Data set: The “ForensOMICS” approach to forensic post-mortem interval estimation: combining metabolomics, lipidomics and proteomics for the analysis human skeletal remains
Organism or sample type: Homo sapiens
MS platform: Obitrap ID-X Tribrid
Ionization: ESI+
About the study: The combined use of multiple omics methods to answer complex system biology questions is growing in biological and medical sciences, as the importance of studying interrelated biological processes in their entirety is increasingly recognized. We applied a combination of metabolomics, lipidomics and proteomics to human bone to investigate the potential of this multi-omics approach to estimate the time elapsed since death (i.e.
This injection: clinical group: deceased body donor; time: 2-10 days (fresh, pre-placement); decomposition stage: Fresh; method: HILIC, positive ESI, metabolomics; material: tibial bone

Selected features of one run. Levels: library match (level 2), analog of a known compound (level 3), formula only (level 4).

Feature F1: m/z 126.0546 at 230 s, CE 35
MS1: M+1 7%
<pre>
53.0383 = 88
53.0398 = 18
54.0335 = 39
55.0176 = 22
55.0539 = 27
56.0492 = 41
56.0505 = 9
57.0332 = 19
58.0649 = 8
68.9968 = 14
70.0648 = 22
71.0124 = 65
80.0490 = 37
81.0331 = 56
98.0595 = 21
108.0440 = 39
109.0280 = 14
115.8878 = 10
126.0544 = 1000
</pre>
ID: The ion is C6H8NO2+. Estimated probability 1.00.
Fragment ions: m/z 126.0544 C6H8NO2+ (precursor); m/z 109.0280 C6H5O2+; m/z 108.0440 C6H6NO+; m/z 98.0595 C5H8NO+; m/z 81.0331 C5H5O+; m/z 80.0490 C5H6N+; m/z 71.0124 C3H3O2+; m/z 70.0648 C4H8N+; m/z 68.9968 C3HO2+; m/z 57.0332 C3H5O+; m/z 56.0492 C3H6N+; m/z 55.0539 C4H7+; m/z 55.0176 C3H3O+; m/z 54.0335 C3H4N+; m/z 53.0383 C4H5+

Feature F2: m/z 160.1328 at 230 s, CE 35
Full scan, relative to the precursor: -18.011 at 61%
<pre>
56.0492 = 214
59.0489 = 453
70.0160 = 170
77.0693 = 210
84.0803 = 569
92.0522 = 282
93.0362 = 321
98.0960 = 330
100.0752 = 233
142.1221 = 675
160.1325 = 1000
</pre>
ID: The ion is C8H18NO2+. May be an in-source fragment. Estimated probability 1.00.
Fragment ions: m/z 160.1325 C8H18NO2+ (precursor); m/z 142.1221 C8H16NO+; m/z 100.0752 C5H10NO+; m/z 98.0960 C6H12N+; m/z 84.0803 C5H10N+; m/z 59.0489 C3H7O+; m/z 56.0492 C3H6N+

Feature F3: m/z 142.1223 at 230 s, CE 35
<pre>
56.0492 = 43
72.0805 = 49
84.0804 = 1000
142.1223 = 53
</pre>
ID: The ion is C8H16NO+. May be an in-source fragment. Estimated probability 1.00.
Fragment ions: m/z 142.1223 C8H16NO+ (precursor); m/z 84.0804 C5H10N+; m/z 72.0805 C4H10N+; m/z 56.0492 C3H6N+

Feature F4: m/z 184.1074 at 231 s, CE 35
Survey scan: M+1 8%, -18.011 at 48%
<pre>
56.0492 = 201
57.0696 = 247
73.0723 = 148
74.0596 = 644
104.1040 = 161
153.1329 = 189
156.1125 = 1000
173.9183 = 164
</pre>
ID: The ion is C8H14N3O2+. Estimated probability 0.97.
Fragment ions: m/z 156.1125 C7H14N3O+; m/z 74.0596 C3H8NO+; m/z 57.0696 C4H9+; m/z 56.0492 C3H6N+

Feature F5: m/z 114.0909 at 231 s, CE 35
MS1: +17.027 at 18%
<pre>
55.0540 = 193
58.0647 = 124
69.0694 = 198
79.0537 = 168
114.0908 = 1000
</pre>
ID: The ion is C6H12NO+. Estimated probability 0.99.
Candidates for C6H11NO [M+H]+, with the chance of each: Caprolactam, OC1=NCCCCC1 (0.22); other (0.78)
Fragment ions: m/z 114.0908 C6H12NO+ (precursor); m/z 79.0537 C6H7+; m/z 69.0694 C5H9+; m/z 58.0647 C3H8N+; m/z 55.0540 C4H7+

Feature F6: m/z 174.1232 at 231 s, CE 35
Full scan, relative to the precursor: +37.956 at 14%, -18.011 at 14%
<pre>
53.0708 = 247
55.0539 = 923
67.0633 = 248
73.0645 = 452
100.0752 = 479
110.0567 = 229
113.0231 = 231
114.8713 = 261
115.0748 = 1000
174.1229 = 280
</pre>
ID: Likely formula C7H15N3O2 ([M+H]+, ion C7H16N3O2+). Estimated probability 0.95.
Fragment ions: m/z 174.1229 C7H16N3O2+ (precursor); m/z 115.0748 C6H11O2+; m/z 100.0752 C5H10NO+; m/z 73.0645 C4H9O+; m/z 55.0539 C4H7+

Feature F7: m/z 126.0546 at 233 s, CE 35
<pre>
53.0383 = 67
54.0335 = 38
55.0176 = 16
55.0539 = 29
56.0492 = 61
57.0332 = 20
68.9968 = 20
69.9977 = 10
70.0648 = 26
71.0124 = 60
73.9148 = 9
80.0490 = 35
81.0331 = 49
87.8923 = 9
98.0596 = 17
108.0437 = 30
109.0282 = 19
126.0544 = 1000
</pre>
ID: The ion is C6H8NO2+. Estimated probability 1.00.
Fragment ions: m/z 126.0544 C6H8NO2+ (precursor); m/z 109.0282 C6H5O2+; m/z 108.0437 C6H6NO+; m/z 98.0596 C5H8NO+; m/z 81.0331 C5H5O+; m/z 80.0490 C5H6N+; m/z 71.0124 C3H3O2+; m/z 70.0648 C4H8N+; m/z 68.9968 C3HO2+; m/z 57.0332 C3H5O+; m/z 56.0492 C3H6N+; m/z 55.0539 C4H7+; m/z 55.0176 C3H3O+; m/z 54.0335 C3H4N+; m/z 53.0383 C4H5+

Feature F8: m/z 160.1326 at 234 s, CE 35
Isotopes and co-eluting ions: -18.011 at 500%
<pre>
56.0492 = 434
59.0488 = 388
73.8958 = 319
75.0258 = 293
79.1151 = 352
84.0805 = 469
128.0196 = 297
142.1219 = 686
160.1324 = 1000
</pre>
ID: The ion is C8H18NO2+. May be an in-source fragment. Estimated probability 0.98.
Fragment ions: m/z 160.1324 C8H18NO2+ (precursor); m/z 142.1219 C8H16NO+; m/z 84.0805 C5H10N+; m/z 59.0488 C3H7O+; m/z 56.0492 C3H6N+

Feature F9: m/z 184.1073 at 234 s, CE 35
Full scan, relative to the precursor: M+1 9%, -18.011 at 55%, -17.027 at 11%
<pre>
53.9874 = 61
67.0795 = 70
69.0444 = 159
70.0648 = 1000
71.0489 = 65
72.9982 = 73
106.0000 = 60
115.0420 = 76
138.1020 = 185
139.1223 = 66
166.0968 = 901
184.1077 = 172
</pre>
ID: The ion is C8H14N3O2+. Estimated probability 0.99.
Fragment ions: m/z 184.1077 C8H14N3O2+ (precursor); m/z 166.0968 C8H12N3O+; m/z 138.1020 C7H12N3+; m/z 71.0489 C4H7O+; m/z 70.0648 C4H8N+; m/z 69.0444 C3H5N2+

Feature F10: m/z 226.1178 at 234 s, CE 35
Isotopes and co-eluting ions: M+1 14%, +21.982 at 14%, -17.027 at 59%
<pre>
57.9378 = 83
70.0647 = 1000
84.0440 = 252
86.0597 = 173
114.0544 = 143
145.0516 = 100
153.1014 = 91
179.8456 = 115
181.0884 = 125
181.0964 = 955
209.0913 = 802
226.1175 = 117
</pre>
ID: The ion is C10H16N3O3+. Estimated probability 1.00.
Fragment ions: m/z 226.1175 C10H16N3O3+ (precursor); m/z 209.0913 C10H13N2O3+; m/z 181.0964 C9H13N2O2+; m/z 153.1014 C8H13N2O+; m/z 145.0516 C9H7NO+•; m/z 114.0544 C5H8NO2+; m/z 86.0597 C4H8NO+; m/z 84.0440 C4H6NO+; m/z 70.0647 C4H8N+

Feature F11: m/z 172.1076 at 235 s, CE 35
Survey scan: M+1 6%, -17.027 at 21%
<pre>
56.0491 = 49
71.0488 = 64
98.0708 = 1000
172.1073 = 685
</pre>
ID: Likely formula C7H13N3O2 ([M+H]+, ion C7H14N3O2+). Estimated probability 0.97.
Fragment ions: m/z 172.1073 C7H14N3O2+ (precursor); m/z 98.0708 C4H8N3+; m/z 71.0488 C4H7O+; m/z 56.0491 C3H6N+

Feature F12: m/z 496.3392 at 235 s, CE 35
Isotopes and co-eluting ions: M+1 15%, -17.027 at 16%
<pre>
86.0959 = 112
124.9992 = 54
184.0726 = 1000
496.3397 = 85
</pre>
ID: The ion is C24H51NO7P+. Likely class: Glycerophospholipids. Estimated probability 1.00.
Fragment ions: m/z 496.3397 C24H51NO7P+ (precursor); m/z 184.0726 C5H15NO4P+; m/z 124.9992 C2H6O4P+; m/z 86.0959 C5H12N+

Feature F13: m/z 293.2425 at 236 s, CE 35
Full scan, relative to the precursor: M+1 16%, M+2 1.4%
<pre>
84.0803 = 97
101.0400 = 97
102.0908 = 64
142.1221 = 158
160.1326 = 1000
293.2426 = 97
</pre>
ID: Edetol, C14H32N2O4, [M+H]+, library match (level 2). SMILES CC(O)CN(CCN(CC(C)O)CC(C)O)CC(C)O.
Fragment ions: m/z 293.2426 C14H33N2O4+ (precursor); m/z 160.1326 C8H18NO2+ (*CCN(CC(C)O)CC(C)O); m/z 142.1221 C8H16NO+; m/z 102.0908 C5H12NO+; m/z 84.0803 C5H10N+

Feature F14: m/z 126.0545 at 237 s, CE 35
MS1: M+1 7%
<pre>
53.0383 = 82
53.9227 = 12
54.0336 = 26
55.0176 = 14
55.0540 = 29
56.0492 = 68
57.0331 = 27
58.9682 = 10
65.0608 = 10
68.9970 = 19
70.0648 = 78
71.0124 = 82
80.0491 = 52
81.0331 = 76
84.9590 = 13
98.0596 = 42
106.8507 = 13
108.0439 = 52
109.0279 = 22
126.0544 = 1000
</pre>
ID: The ion is C6H8NO2+. Estimated probability 1.00.
Fragment ions: m/z 126.0544 C6H8NO2+ (precursor); m/z 109.0279 C6H5O2+; m/z 108.0439 C6H6NO+; m/z 98.0596 C5H8NO+; m/z 81.0331 C5H5O+; m/z 80.0491 C5H6N+; m/z 71.0124 C3H3O2+; m/z 70.0648 C4H8N+; m/z 68.9970 C3HO2+; m/z 57.0331 C3H5O+; m/z 56.0492 C3H6N+; m/z 55.0540 C4H7+; m/z 55.0176 C3H3O+; m/z 54.0336 C3H4N+; m/z 53.0383 C4H5+

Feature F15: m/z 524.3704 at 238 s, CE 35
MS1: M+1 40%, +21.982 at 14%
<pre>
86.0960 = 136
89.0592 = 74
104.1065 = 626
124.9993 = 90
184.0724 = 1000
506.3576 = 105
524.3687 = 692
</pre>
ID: [M+H]+ of LPC 18:0, C26H54NO7P (rule-based lipid annotation).
Fragment ions: m/z 524.3687 C26H55NO7P+ (precursor); m/z 506.3576 C26H53NO6P+; m/z 184.0724 C5H15NO4P+; m/z 124.9993 C2H6O4P+; m/z 104.1065 C5H14NO+; m/z 86.0960 C5H12N+

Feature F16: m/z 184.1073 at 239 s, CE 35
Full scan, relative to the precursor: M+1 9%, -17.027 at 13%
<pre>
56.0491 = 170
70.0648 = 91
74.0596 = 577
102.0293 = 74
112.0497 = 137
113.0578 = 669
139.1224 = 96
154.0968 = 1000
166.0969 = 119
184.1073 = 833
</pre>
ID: The ion is C8H14N3O2+. Estimated probability 0.97.
Fragment ions: m/z 184.1073 C8H14N3O2+ (precursor); m/z 166.0969 C8H12N3O+; m/z 154.0968 C7H12N3O+; m/z 112.0497 C4H6N3O+; m/z 74.0596 C3H8NO+; m/z 70.0648 C4H8N+; m/z 56.0491 C3H6N+

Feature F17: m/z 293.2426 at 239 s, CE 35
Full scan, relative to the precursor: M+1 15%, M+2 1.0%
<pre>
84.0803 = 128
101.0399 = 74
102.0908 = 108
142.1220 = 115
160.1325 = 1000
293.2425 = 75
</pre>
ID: Edetol, C14H32N2O4, [M+H]+, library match (level 2). SMILES C(C)(O)CN(CCN(CC(C)O)CC(C)O)CC(C)O.
Fragment ions: m/z 293.2425 C14H33N2O4+ (precursor); m/z 160.1325 C8H18NO2+ (*CCN(CC(C)O)CC(C)O); m/z 142.1220 C8H16NO+; m/z 102.0908 C5H12NO+; m/z 84.0803 C5H10N+

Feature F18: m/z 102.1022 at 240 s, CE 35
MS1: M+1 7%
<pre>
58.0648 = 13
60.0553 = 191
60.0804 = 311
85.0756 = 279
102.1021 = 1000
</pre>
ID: The ion is C4H12N3+. Estimated probability 1.00.
Fragment ions: m/z 102.1021 C4H12N3+ (precursor); m/z 85.0756 C4H9N2+; m/z 60.0804 C3H10N+; m/z 58.0648 C3H8N+
